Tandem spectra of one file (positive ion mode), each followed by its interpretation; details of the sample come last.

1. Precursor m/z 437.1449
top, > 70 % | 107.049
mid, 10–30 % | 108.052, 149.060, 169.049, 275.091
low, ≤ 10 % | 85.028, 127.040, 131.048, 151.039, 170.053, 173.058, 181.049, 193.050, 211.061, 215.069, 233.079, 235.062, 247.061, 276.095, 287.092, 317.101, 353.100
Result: Level 2: Phloridzin | C21H24O10 | [M+H]+ | O=C(CCc1ccc(O)cc1)c1c(O)cc(O)cc1OC1OC(CO)C(O)C(O)C1O A positional isomer or stereoisomer could give the same spectrum. tR 218 s.
Peak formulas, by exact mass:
- 353.100: C20H17O6+ (loss of CH8O4)
- 317.101: C17H17O6+
- 287.092: C16H15O5+
- 275.091: C15H15O5+
- 233.079: C13H13O4+
- 215.069: C13H11O3+
- 193.050: C10H9O4+
- 181.049: C9H9O4+
- 173.058: C11H9O2+
- 169.049: C8H9O4+
- 151.039: C8H7O3+
- 149.060: C9H9O2+
- 131.048: C9H7O+
- 107.049: C7H7O+
- 85.028: C4H5O2+

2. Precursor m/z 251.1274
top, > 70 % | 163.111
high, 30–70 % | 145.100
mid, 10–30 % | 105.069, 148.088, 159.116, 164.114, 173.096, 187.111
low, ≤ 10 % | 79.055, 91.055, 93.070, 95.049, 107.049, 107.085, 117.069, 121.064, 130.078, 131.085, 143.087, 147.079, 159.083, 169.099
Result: Likely formula C14H18O4 ([M+H]+, ion C14H19O4+). Estimated probability 0.74. tR 215 s.
Peak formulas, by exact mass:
- 187.111: C13H15O+ (loss of CH2O2 + H2O)
- 173.096: C12H13O+ (loss of C2H6O3)
- 163.111: C11H15O+ (loss of C3H4O3)
- 159.116: C12H15+ (loss of C2H4O4)
- 148.088: C10H12O+•
- 147.079: C10H11O+
- 145.100: C11H13+
- 131.085: C10H11+
- 121.064: C8H9O+
- 117.069: C9H9+
- 107.085: C8H11+
- 107.049: C7H7O+
- 105.069: C8H9+
- 95.049: C6H7O+
- 93.070: C7H9+
- 91.055: C7H7+
- 79.055: C6H7+

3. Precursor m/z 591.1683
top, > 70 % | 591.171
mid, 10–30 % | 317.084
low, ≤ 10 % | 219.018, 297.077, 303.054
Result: Likely formula C26H32O14 ([M+Na]+, ion C26H32NaO14+). Estimated probability 0.98. tR 210 s.
Peak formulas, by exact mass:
- 591.171: C26H32NaO14+ precursor
- 303.054: C8H15O12+
- 297.077: C8H18NaO10+

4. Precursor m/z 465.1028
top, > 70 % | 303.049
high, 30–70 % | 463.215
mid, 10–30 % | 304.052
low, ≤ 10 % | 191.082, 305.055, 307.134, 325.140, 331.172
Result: Composition C21H21O12+; not identified further. Likely class: Flavonoids. Estimated probability 1.00. tR 197 s.
Peak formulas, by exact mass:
- 303.049: C15H11O7+

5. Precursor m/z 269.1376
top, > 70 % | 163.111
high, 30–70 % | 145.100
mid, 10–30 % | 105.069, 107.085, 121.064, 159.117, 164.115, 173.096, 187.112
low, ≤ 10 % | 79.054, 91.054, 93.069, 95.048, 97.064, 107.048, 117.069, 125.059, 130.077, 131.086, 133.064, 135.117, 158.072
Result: Likely formula C14H20O5 ([M+H]+, ion C14H21O5+). Estimated probability 0.97. tR 215 s.
Peak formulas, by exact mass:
- 187.112: C13H15O+ (loss of CH6O4)
- 173.096: C12H13O+ (loss of C2H8O4)
- 163.111: C11H15O+
- 145.100: C11H13+
- 135.117: C10H15+
- 133.064: C9H9O+
- 125.059: C7H9O2+
- 121.064: C8H9O+
- 117.069: C9H9+
- 107.085: C8H11+
- 107.048: C7H7O+
- 105.069: C8H9+
- 97.064: C6H9O+
- 95.048: C6H7O+
- 93.069: C7H9+
- 91.054: C7H7+
- 79.054: C6H7+

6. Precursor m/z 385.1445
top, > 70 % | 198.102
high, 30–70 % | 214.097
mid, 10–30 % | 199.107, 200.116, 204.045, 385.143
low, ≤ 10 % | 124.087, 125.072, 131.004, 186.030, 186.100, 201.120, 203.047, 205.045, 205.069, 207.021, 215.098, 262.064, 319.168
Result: Likely formula C18H20N6O2S ([M+H]+, ion C18H21N6O2S+). Likely class: Benzene and substituted derivatives. Estimated probability 0.96. tR 267 s.
Candidates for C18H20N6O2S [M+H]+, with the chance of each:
- Cc1cc(C)nc(Nc2ccc(S(=O)(=O)Nc3nc(C)cc(C)n3)cc2)n1 (in silico), p=0.23
- not listed, p=0.77
Peak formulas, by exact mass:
- 385.143: C18H21N6O2S+ precursor
- 262.064: C12H12N3O2S+
- 214.097: C12H12N3O+
- 200.116: C12H14N3+
- 124.087: C6H10N3+

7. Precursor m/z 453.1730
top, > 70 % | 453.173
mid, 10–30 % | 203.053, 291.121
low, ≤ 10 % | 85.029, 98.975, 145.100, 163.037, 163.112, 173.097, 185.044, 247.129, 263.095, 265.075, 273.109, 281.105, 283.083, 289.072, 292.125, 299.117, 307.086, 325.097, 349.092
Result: Likely formula C20H30O10 ([M+Na]+, ion C20H30NaO10+). Estimated probability 0.94. tR 214 s.
Peak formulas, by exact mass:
- 453.173: C20H30NaO10+ precursor
- 273.109: C14H18NaO4+
- 247.129: C13H20NaO3+
- 203.053: C6H12NaO6+
- 185.044: C8H9O5+
- 173.097: C12H13O+
- 163.112: C11H15O+
- 145.100: C11H13+
- 85.029: C4H5O2+

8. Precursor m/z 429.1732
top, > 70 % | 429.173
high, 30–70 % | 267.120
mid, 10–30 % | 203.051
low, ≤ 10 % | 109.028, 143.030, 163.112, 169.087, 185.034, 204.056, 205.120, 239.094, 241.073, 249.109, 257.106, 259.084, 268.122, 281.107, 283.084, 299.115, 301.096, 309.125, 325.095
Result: Likely formula C18H30O10 ([M+Na]+, ion C18H30NaO10+). Estimated probability 0.99. tR 200 s.
Candidates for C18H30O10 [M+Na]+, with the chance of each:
- CC(CC=CCC(C)C(CC(=O)O)OC1OC(CO)C(O)C(O)C1O)C(=O)O, p=0.11
- not listed, p=0.89
Peak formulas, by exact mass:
- 429.173: C18H30NaO10+ precursor
- 267.120: C12H20NaO5+
- 249.109: C12H18NaO4+
- 203.051: C6H12NaO6+

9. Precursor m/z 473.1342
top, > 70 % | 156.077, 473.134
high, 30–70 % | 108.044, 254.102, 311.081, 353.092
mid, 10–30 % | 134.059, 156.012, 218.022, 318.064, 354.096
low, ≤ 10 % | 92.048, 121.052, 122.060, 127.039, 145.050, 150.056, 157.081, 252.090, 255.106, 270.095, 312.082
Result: Likely formula C18H24N4O9S ([M+H]+, ion C18H25N4O9S+). Likely class: Benzene and substituted derivatives. Estimated probability 1.00. tR 190 s.
Candidates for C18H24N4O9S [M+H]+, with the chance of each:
- COc1cc(NS(=O)(=O)c2ccc(NC3OC(CO)C(O)C(O)C3O)cc2)nc(OC)n1 (in silico), p=0.18
- not listed, p=0.82
Peak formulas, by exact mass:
- 473.134: C18H25N4O9S+ precursor
- 318.064: C12H16NO7S+
- 311.081: C12H15N4O4S+
- 254.102: C12H16NO5+
- 252.090: C9H18NO5S+
- 156.077: C6H10N3O2+
- 156.012: C6H6NO2S+
- 134.059: C8H8NO+
- 127.039: C6H7O3+
- 122.060: C7H8NO+
- 108.044: C6H6NO+
- 92.048: C6H6N+

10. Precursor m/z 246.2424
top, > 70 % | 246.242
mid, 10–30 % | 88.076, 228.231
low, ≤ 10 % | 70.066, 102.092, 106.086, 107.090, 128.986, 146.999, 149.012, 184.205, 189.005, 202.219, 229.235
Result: Composition C14H32NO2+; not identified further. Estimated probability 1.00. tR 271 s.
Peak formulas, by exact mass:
- 246.242: C14H32NO2+ precursor
- 228.231: C14H30NO+ (loss of H2O)
- 184.205: C12H26N+ (loss of C2H6O2)

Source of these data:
Source given for the study: food metagenome
MS platform: maXis
Preparation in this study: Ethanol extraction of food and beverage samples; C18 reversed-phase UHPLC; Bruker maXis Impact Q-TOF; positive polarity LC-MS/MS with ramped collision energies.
Material: food and beverage
Method: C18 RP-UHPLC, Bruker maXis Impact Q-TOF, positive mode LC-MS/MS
Extract: ethanol
Title: Global Foodomics dataset 3500
Accession: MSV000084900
